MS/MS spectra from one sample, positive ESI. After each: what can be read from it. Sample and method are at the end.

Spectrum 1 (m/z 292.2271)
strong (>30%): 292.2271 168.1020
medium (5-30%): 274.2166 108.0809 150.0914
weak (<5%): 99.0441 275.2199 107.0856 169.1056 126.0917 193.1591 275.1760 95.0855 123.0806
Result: Ion formula C18H30NO2+; adduct and structure open. Confidence 0.98. Eluted at 212 s.
Peaks: 95.0855 C7H11+ | 99.0441 C5H7O2+ | 107.0856 C8H11+ | 108.0809 C7H10N+ | 123.0806 C8H11O+ | 126.0917 C7H12NO+ | 150.0914 C9H12NO+ | 168.1020 C9H14NO2+ | 193.1591 C13H21O+ loss of C5H9NO | 274.2166 C18H28NO+ loss of H2O | 292.2271 C18H30NO2+ precursor

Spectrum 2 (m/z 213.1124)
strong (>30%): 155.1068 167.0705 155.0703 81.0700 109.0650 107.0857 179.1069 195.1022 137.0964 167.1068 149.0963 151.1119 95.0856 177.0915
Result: No annotation. Eluted at 145 s.

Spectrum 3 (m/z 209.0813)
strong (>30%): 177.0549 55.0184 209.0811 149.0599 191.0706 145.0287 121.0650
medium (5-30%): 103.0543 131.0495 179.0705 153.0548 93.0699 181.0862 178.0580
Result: Tentative: Sinapaldehyde (C11H12O4, [M+H]+), COc1cc(C=CC=O)cc(OC)c1O, or a close isomer. Eluted at 182 s.
Peaks: 55.0184 C3H3O+ | 93.0699 C7H9+ | 103.0543 C8H7+ | 121.0650 C8H9O+ loss of C3H4O3 | 131.0495 C9H7O+ loss of C2H6O3 | 145.0287 C9H5O2+ loss of C2H8O2 | 149.0599 C9H9O2+ loss of C2H4O2 | 153.0548 C8H9O3+ loss of C3H4O | 177.0549 C10H9O3+ loss of CH4O | 191.0706 C11H11O3+ loss of H2O | 209.0811 C11H13O4+ precursor

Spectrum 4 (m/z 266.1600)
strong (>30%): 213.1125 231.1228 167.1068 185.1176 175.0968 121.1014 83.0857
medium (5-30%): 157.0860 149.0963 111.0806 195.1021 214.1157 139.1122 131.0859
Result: Ion C11H24NO6+, likely [M+NH4]+ of C11H20O6; structure open. Confidence 0.96. Eluted at 156 s.
Peaks: 83.0857 C6H11+ | 111.0806 C7H11O+ | 121.1014 C9H13+ | 131.0859 C10H11+ | 139.1122 C9H15O+ | 149.0963 C10H13O+ | 157.0860 C8H13O3+ | 167.1068 C10H15O2+ loss of CH9NO4 | 175.0968 C8H15O4+ loss of C3H9NO2 | 185.1176 C10H17O3+ loss of CH7NO3 | 195.1021 C11H15O3+ loss of H9NO3 | 213.1125 C11H17O4+ loss of 2 H2O + NH3 | 231.1228 C11H19O5+ loss of H2O + NH3
Ranked candidates for C11H20O6 [M+NH4]+: 2,3-dihydroxyundecanedioic acid, O=C(O)CCCCCCCC(O)C(O)C(=O)O (0.23) | something else (0.77)

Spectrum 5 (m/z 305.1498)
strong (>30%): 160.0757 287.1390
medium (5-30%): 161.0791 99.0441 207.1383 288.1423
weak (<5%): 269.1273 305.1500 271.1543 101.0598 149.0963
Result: Ion C16H21N2O4+, likely [M+H]+ of C16H20N2O4; structure open. Class: Indoles and derivatives. Confidence 0.95. Eluted at 157 s.
Peaks: 99.0441 C5H7O2+ | 101.0598 C5H9O2+ | 149.0963 C10H13O+ | 160.0757 C10H10NO+ | 207.1383 C13H19O2+ loss of C3H2N2O2 | 287.1390 C16H19N2O3+ loss of H2O | 305.1500 C16H21N2O4+ precursor
Ranked candidates for C16H20N2O4 [M+H]+: O=C(O)CCCCC(=O)NCCc1c[nH]c2ccc(O)cc12 (in silico) (0.20) | something else (0.80)

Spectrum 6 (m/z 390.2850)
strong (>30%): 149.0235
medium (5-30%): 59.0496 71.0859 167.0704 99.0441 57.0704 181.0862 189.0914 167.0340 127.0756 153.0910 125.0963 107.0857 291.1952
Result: Ion formula C20H40NO6+; adduct and structure open. Confidence 0.93. Eluted at 194 s.
Peaks: 57.0704 C4H9+ | 59.0496 C3H7O+ | 71.0859 C5H11+ | 99.0441 C5H7O2+ | 107.0857 C8H11+ | 125.0963 C8H13O+ | 127.0756 C7H11O2+ | 149.0235 C8H5O3+ | 153.0910 C9H13O2+ | 167.0340 C8H7O4+ | 167.0704 C9H11O3+ | 181.0862 C10H13O3+ | 189.0914 C12H13O2+ | 291.1952 C18H27O3+ loss of C2H13NO3

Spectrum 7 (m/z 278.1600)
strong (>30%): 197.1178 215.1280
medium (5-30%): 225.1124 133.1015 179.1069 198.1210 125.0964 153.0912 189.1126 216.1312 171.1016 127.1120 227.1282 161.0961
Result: Ion C12H24NO6+, likely [M+NH4]+ of C12H20O6; structure open. Confidence 0.96. Eluted at 174 s.
Peaks: 125.0964 C8H13O+ | 127.1120 C8H15O+ | 133.1015 C10H13+ | 153.0912 C9H13O2+ | 161.0961 C11H13O+ | 171.1016 C9H15O3+ | 179.1069 C11H15O2+ loss of CH9NO4 | 189.1126 C9H17O4+ loss of C3H7NO2 | 197.1178 C11H17O3+ loss of CH7NO3 | 215.1280 C11H19O4+ loss of CH5NO2 | 225.1124 C12H17O4+ loss of 2 H2O + NH3
Ranked candidates for C12H20O6 [M+NH4]+: O=C(O)CCCCCCCC(=O)CC(O)C(=O)O (in silico) (0.14) | 8-[(2S,4S)-2,4-dihydroxy-3-oxooxolan-2-yl]octanoic acid, O=C(O)CCCCCCCC1(O)OCC(O)C1=O (0.09) | something else (0.77)

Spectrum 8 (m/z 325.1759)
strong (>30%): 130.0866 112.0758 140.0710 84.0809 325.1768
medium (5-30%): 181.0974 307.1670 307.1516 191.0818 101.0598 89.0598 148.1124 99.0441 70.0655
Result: Best ion formula, uncertain: C16H25N2O5+. Confidence 0.56. Eluted at 144 s.
Peaks: 70.0655 C4H8N+ | 84.0809 C5H10N+ | 89.0598 C4H9O2+ | 99.0441 C5H7O2+ | 101.0598 C5H9O2+ | 112.0758 C6H10NO+ | 130.0866 C6H12NO2+ | 140.0710 C7H10NO2+ | 148.1124 C10H14N+ | 181.0974 C9H13N2O2+ | 191.0818 C10H11N2O2+ | 325.1768 C16H25N2O5+ precursor

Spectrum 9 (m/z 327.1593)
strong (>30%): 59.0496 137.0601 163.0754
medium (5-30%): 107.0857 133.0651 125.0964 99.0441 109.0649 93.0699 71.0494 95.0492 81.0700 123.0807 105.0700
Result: Best ion formula, uncertain: C20H23O4+. Confidence 0.81. Eluted at 190 s.
Peaks: 59.0496 C3H7O+ | 71.0494 C4H7O+ | 81.0700 C6H9+ | 93.0699 C7H9+ | 95.0492 C6H7O+ | 99.0441 C5H7O2+ | 105.0700 C8H9+ | 107.0857 C8H11+ | 109.0649 C7H9O+ | 123.0807 C8H11O+ | 125.0964 C8H13O+ | 133.0651 C9H9O+ | 137.0601 C8H9O2+ | 163.0754 C10H11O2+

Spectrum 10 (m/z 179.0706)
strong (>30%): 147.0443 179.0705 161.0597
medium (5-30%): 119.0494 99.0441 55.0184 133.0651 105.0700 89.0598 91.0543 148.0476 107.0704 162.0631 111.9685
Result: [M+H]+ of C10H10O3. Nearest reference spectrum Coniferyl aldehyde, c1(OC)cc(C=CC=O)ccc1O; the fit is partial, so an isomer is as likely. Class: Phenols. Eluted at 181 s.
Peaks: 55.0184 C3H3O+ | 91.0543 C7H7+ loss of C3H4O3 | 105.0700 C8H9+ loss of C2H2O3 | 119.0494 C8H7O+ loss of C2H4O2 | 133.0651 C9H9O+ loss of CH2O2 | 147.0443 C9H7O2+ loss of CH4O | 161.0597 C10H9O2+ loss of H2O | 179.0705 C10H11O3+ precursor

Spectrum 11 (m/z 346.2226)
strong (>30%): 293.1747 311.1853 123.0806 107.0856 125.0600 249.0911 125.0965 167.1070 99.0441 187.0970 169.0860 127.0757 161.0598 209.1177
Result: Ion formula C17H32NO6+; adduct and structure open. Confidence 1.00. Eluted at 185 s.
Peaks: 99.0441 C5H7O2+ | 107.0856 C8H11+ | 123.0806 C8H11O+ | 125.0600 C7H9O2+ | 125.0965 C8H13O+ | 127.0757 C7H11O2+ | 161.0598 C10H9O2+ | 167.1070 C10H15O2+ | 169.0860 C9H13O3+ | 187.0970 C9H15O4+ | 293.1747 C17H25O4+ loss of 2 H2O + NH3 | 311.1853 C17H27O5+ loss of H2O + NH3

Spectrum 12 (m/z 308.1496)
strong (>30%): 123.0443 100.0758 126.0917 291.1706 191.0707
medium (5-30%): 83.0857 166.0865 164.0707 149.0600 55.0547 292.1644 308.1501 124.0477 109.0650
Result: Ion formula C16H22NO5+; adduct and structure open. Confidence 0.93. Eluted at 175 s.
Peaks: 55.0547 C4H7+ | 83.0857 C6H11+ | 100.0758 C5H10NO+ | 109.0650 C7H9O+ | 123.0443 C7H7O2+ | 126.0917 C7H12NO+ | 149.0600 C9H9O2+ | 164.0707 C9H10NO2+ | 166.0865 C9H12NO2+ | 191.0707 C11H11O3+ | 308.1501 C16H22NO5+ precursor

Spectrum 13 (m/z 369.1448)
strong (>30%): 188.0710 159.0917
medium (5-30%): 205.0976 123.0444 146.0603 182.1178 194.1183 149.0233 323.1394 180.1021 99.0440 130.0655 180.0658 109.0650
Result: Ion C20H21N2O5+, likely [M+H]+ of C20H20N2O5; structure open. Confidence 0.82. Eluted at 197 s.
Peaks: 99.0440 C5H7O2+ | 109.0650 C7H9O+ | 123.0444 C7H7O2+ | 130.0655 C9H8N+ | 146.0603 C9H8NO+ | 149.0233 C8H5O3+ | 159.0917 C10H11N2+ | 180.0658 C9H10NO3+ | 180.1021 C10H14NO2+ | 182.1178 C10H16NO2+ | 188.0710 C11H10NO2+ | 194.1183 C11H16NO2+ | 205.0976 C11H13N2O2+ | 323.1394 C19H19N2O3+ loss of CH2O2

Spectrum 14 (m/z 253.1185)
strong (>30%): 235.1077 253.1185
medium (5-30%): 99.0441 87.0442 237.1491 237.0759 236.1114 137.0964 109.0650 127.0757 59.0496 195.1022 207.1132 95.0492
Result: Ion C12H17N2O4+, likely [M+H]+ of C12H16N2O4; structure open. Confidence 0.89. Eluted at 162 s.
Peaks: 59.0496 C3H7O+ | 87.0442 C4H7O2+ | 95.0492 C6H7O+ | 99.0441 C5H7O2+ | 109.0650 C7H9O+ | 127.0757 C7H11O2+ | 137.0964 C9H13O+ | 195.1022 C11H15O3+ loss of CH2N2O | 207.1132 C11H15N2O2+ loss of CH2O2 | 235.1077 C12H15N2O3+ loss of H2O | 253.1185 C12H17N2O4+ precursor
Ranked candidates for C12H16N2O4 [M+H]+: 3-ethyl-2,5-pyrazinedipropanoic acid, CCc1nc(CCC(=O)O)cnc1CCC(=O)O (0.28) | Cc1nc(CCC(=O)O)c(C)nc1CCC(=O)O (0.04) | something else (0.68)

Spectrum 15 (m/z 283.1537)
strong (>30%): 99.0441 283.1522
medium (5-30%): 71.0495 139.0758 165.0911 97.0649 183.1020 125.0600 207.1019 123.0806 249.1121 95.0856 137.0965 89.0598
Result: Ion formula C15H23O5+; adduct and structure open. Confidence 0.99. Eluted at 180 s.
Peaks: 71.0495 C4H7O+ | 89.0598 C4H9O2+ | 95.0856 C7H11+ | 97.0649 C6H9O+ | 99.0441 C5H7O2+ | 123.0806 C8H11O+ | 125.0600 C7H9O2+ | 137.0965 C9H13O+ | 139.0758 C8H11O2+ | 165.0911 C10H13O2+ | 183.1020 C10H15O3+ | 207.1019 C12H15O3+ loss of C3H8O2 | 249.1121 C14H17O4+ loss of CH6O | 283.1522 C15H23O5+ precursor

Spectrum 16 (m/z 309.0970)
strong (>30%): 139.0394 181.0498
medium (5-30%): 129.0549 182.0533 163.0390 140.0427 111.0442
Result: Best ion formula, uncertain: C15H17O7+. Confidence 0.88. Eluted at 148 s.
Peaks: 111.0442 C6H7O2+ | 129.0549 C6H9O3+ | 139.0394 C7H7O3+ | 163.0390 C9H7O3+ | 181.0498 C9H9O4+

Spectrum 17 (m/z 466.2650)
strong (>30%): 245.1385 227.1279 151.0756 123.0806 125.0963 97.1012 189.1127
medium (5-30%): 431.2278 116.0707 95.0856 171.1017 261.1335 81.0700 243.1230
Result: Ion formula C21H40NO10+; adduct and structure open. Confidence 1.00. Eluted at 213 s.
Peaks: 81.0700 C6H9+ | 95.0856 C7H11+ | 97.1012 C7H13+ | 123.0806 C8H11O+ | 125.0963 C8H13O+ | 151.0756 C9H11O2+ | 171.1017 C9H15O3+ | 189.1127 C9H17O4+ | 227.1279 C12H19O4+ | 243.1230 C12H19O5+ | 245.1385 C12H21O5+ | 261.1335 C12H21O6+ | 431.2278 C21H35O9+ loss of H2O + NH3

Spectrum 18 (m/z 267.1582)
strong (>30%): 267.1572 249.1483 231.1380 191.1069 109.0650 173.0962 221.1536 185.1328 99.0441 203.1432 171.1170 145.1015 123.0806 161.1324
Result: Not annotated. Eluted at 153 s.

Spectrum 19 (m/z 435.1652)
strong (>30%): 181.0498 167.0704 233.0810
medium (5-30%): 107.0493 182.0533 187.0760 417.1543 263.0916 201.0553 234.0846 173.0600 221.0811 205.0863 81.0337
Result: Ion C22H27O9+, likely [M+H]+ of C22H26O9; structure open. Class: Furanoid lignans. Confidence 0.97. Eluted at 189 s.
Peaks: 81.0337 C5H5O+ | 107.0493 C7H7O+ | 167.0704 C9H11O3+ | 173.0600 C11H9O2+ | 181.0498 C9H9O4+ | 187.0760 C12H11O2+ | 201.0553 C12H9O3+ | 205.0863 C12H13O3+ | 221.0811 C12H13O4+ | 233.0810 C13H13O4+ | 263.0916 C14H15O5+ | 417.1543 C22H25O8+ loss of H2O
Ranked candidates for C22H26O9 [M+H]+: Ciwujiatone, COc1cc(C(=O)C2COC(c3cc(OC)c(O)c(OC)c3)C2CO)cc(OC)c1O (0.45) | COc1cc(C2OCC3C2COC3(O)c2cc(OC)c(O)c(OC)c2)cc(OC)c1O (in silico) (0.03) | something else (0.52)

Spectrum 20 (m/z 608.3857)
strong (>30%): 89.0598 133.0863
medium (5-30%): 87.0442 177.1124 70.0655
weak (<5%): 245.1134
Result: Ion formula C26H58NO14+; adduct and structure open. Class: Organooxygen compounds. Confidence 0.99. Eluted at 167 s.
Peaks: 87.0442 C4H7O2+ | 89.0598 C4H9O2+ | 133.0863 C6H13O3+ | 177.1124 C8H17O4+

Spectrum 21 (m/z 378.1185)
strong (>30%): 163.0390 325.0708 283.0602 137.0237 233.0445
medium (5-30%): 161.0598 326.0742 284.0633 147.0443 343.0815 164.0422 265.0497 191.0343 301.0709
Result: Ion C18H20NO8+, likely [M+NH4]+ of C18H16O8; structure open. Confidence 0.99. Eluted at 135 s.
Peaks: 137.0237 C7H5O3+ | 147.0443 C9H7O2+ | 161.0598 C10H9O2+ | 163.0390 C9H7O3+ | 191.0343 C10H7O4+ | 233.0445 C12H9O5+ | 265.0497 C16H9O4+ | 283.0602 C16H11O5+ loss of C2H9NO3 | 301.0709 C16H13O6+ loss of C2H7NO2 | 325.0708 C18H13O6+ loss of 2 H2O + NH3 | 343.0815 C18H15O7+ loss of H2O + NH3
Ranked candidates for C18H16O8 [M+NH4]+: O=C(O)C1C(c2ccc(O)c(O)c2)C(C(=O)O)C1c1ccc(O)c(O)c1 (0.06) | O=C(O)CC(C(=Cc1ccc(O)c(O)c1)C(=O)O)c1ccc(O)c(O)c1 (in silico) (0.05) | something else (0.89)

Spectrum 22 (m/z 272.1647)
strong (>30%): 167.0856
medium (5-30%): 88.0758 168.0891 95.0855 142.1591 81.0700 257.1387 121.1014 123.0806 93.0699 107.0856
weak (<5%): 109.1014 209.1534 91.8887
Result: Ion formula C17H22NO2+; adduct and structure open. Class: Benzene and substituted derivatives. Confidence 1.00. Eluted at 217 s.
Peaks: 81.0700 C6H9+ | 88.0758 C4H10NO+ | 93.0699 C7H9+ | 95.0855 C7H11+ | 107.0856 C8H11+ | 109.1014 C8H13+ | 121.1014 C9H13+ | 123.0806 C8H11O+ | 167.0856 C13H11+
Ranked candidates: Diphenhydramine-N-oxide, C[N+](C)([O-])CCOC(c1ccccc1)c1ccccc1 as [M+H]+ (0.16) | (4-phenylphenyl)methyl butanoate, CCCC(=O)OCc1ccc(-c2ccccc2)cc1 as [M+NH4]+ (0.10) | something else (0.74)

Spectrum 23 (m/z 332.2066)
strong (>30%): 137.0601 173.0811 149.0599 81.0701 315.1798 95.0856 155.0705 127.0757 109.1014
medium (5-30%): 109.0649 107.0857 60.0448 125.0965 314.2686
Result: Ion formula C16H30NO6+; adduct and structure open. Confidence 0.98. Eluted at 238 s.
Peaks: 81.0701 C6H9+ | 95.0856 C7H11+ | 107.0857 C8H11+ | 109.0649 C7H9O+ | 109.1014 C8H13+ | 125.0965 C8H13O+ | 127.0757 C7H11O2+ | 137.0601 C8H9O2+ | 149.0599 C9H9O2+ | 155.0705 C8H11O3+ | 173.0811 C8H13O4+ | 315.1798 C16H27O6+ loss of NH3

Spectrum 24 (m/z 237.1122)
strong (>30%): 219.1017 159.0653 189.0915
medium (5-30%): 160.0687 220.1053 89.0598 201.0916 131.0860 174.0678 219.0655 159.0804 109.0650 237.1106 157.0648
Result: Ion C13H17O4+, likely [M+H]+ of C13H16O4; structure open. Confidence 0.97. Eluted at 173 s.
Peaks: 89.0598 C4H9O2+ | 109.0650 C7H9O+ | 131.0860 C10H11+ | 157.0648 C11H9O+ loss of C2H8O3 | 159.0653 C7H11O4+ loss of C6H6 | 159.0804 C11H11O+ loss of C2H6O3 | 174.0678 C11H10O2+• | 189.0915 C12H13O2+ loss of CH4O2 | 201.0916 C13H13O2+ loss of 2 H2O | 219.1017 C13H15O3+ loss of H2O | 237.1106 C13H17O4+ precursor
Ranked candidates for C13H16O4 [M+H]+: COc1cc(C2OCC3COCC32)ccc1O (0.33) | something else (0.67)

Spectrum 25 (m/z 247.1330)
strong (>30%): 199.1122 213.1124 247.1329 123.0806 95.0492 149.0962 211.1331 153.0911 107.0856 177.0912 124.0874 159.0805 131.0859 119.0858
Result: Ion formula C15H19O3+; adduct and structure open. Confidence 1.00. Eluted at 148 s.
Peaks: 95.0492 C6H7O+ | 107.0856 C8H11+ | 119.0858 C9H11+ | 123.0806 C8H11O+ | 131.0859 C10H11+ | 149.0962 C10H13O+ loss of C5H6O2 | 153.0911 C9H13O2+ loss of C6H6O | 159.0805 C11H11O+ loss of C4H8O2 | 177.0912 C11H13O2+ loss of C4H6O | 199.1122 C14H15O+ loss of CH4O2 | 247.1329 C15H19O3+ precursor

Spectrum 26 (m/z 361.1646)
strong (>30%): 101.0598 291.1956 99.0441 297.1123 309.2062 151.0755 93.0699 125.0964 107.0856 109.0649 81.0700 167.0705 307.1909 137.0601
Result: Ion formula C20H25O6+; adduct and structure open. Confidence 0.98. Eluted at 195 s.
Peaks: 81.0700 C6H9+ | 93.0699 C7H9+ | 99.0441 C5H7O2+ | 101.0598 C5H9O2+ | 107.0856 C8H11+ | 109.0649 C7H9O+ | 125.0964 C8H13O+ | 137.0601 C8H9O2+ | 151.0755 C9H11O2+ | 167.0705 C9H11O3+ | 297.1123 C18H17O4+ loss of C2H8O2

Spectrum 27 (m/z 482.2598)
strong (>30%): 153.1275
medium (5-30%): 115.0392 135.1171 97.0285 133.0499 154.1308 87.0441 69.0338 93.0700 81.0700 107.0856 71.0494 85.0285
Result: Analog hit: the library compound | CC(O)C=CC1C(C)CC(OC2OC(COC3OCC(O)(CO)C3O)C(O)C(O)C2O)CC1(C)C | [M+NH4]+ | delta -42.0470 | -C3H6. Formula C21H36O11, [M+NH4]+. The scaffold is a hypothesis. Eluted at 169 s.
Peaks: 69.0338 C4H5O+ | 81.0700 C6H9+ | 85.0285 C4H5O2+ | 87.0441 C4H7O2+ | 93.0700 C7H9+ | 97.0285 C5H5O2+ | 107.0856 C8H11+ | 115.0392 C5H7O3+ | 133.0499 C5H9O4+ | 135.1171 C10H15+ | 153.1275 C10H17O+

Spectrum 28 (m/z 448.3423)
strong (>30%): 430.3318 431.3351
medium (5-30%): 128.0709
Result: Ion formula C27H46NO4+; adduct and structure open. Class: Steroids and steroid derivatives. Confidence 1.00. Eluted at 200 s.
Peaks: 128.0709 C6H10NO2+ | 430.3318 C27H44NO3+ loss of H2O

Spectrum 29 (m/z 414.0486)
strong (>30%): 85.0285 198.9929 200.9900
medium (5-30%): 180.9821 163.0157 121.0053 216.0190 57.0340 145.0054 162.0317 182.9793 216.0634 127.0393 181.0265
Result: Ion formula C12H23Cl3NO8+; adduct and structure open. Class: Organooxygen compounds. Confidence 1.00. Eluted at 145 s.
Peaks: 57.0340 C3H5O+ | 85.0285 C4H5O2+ | 121.0053 C4H6ClO2+ | 127.0393 C6H7O3+ | 145.0054 C6H6ClO2+ | 162.0317 C6H9ClNO2+ | 163.0157 C6H8ClO3+ | 180.9821 C6H7Cl2O2+ | 181.0265 C6H10ClO4+ | 198.9929 C6H9Cl2O3+ | 216.0190 C6H12Cl2NO3+ | 216.0634 C6H15ClNO5+

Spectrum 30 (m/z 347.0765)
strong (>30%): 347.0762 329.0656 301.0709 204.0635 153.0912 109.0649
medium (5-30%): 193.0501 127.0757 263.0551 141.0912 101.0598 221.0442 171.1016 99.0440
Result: Ion formula C17H15O8+; adduct and structure open. Confidence 0.98. Eluted at 175 s.
Peaks: 99.0440 C5H7O2+ | 101.0598 C5H9O2+ | 109.0649 C7H9O+ | 193.0501 C10H9O4+ | 221.0442 C11H9O5+ | 263.0551 C13H11O6+ loss of C4H4O2 | 301.0709 C16H13O6+ loss of CH2O2 | 329.0656 C17H13O7+ loss of H2O | 347.0762 C17H15O8+ precursor

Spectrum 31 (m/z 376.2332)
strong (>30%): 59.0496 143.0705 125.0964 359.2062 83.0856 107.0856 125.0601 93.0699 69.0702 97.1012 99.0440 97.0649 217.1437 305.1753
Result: Ion C18H34NO7+, likely [M+NH4]+ of C18H30O7; structure open. Confidence 0.96. Eluted at 209 s.
Peaks: 59.0496 C3H7O+ | 69.0702 C5H9+ | 83.0856 C6H11+ | 93.0699 C7H9+ | 97.0649 C6H9O+ | 97.1012 C7H13+ | 99.0440 C5H7O2+ | 107.0856 C8H11+ | 125.0601 C7H9O2+ | 125.0964 C8H13O+ | 143.0705 C7H11O3+ | 217.1437 C11H21O4+ | 305.1753 C18H25O4+ loss of H9NO3 | 359.2062 C18H31O7+ loss of NH3

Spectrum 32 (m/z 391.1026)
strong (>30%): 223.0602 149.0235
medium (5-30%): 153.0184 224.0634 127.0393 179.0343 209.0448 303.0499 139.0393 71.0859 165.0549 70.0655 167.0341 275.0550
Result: Ion C19H19O9+, likely [M+H]+ of C19H18O9; structure open. Confidence 0.96. Eluted at 140 s.
Peaks: 71.0859 C5H11+ | 127.0393 C6H7O3+ | 139.0393 C7H7O3+ | 149.0235 C8H5O3+ | 153.0184 C7H5O4+ | 165.0549 C9H9O3+ | 167.0341 C8H7O4+ | 179.0343 C9H7O4+ | 209.0448 C10H9O5+ | 223.0602 C11H11O5+ | 275.0550 C14H11O6+ | 303.0499 C15H11O7+ loss of C4H8O2

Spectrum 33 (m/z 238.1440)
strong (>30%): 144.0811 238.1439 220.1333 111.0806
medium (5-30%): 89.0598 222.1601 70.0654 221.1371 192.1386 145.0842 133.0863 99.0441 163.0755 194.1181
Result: Ion formula C13H20NO3+; adduct and structure open. Confidence 0.98. Eluted at 154 s.
Peaks: 70.0654 C4H8N+ | 99.0441 C5H7O2+ | 111.0806 C7H11O+ | 144.0811 C10H10N+ loss of C3H10O3 | 163.0755 C10H11O2+ loss of C3H9NO | 192.1386 C12H18NO+ loss of CH2O2 | 194.1181 C11H16NO2+ loss of C2H4O | 220.1333 C13H18NO2+ loss of H2O | 238.1439 C13H20NO3+ precursor

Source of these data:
Organism or sample type: Homo sapiens
Mass spectrometer: Q Exactive
Study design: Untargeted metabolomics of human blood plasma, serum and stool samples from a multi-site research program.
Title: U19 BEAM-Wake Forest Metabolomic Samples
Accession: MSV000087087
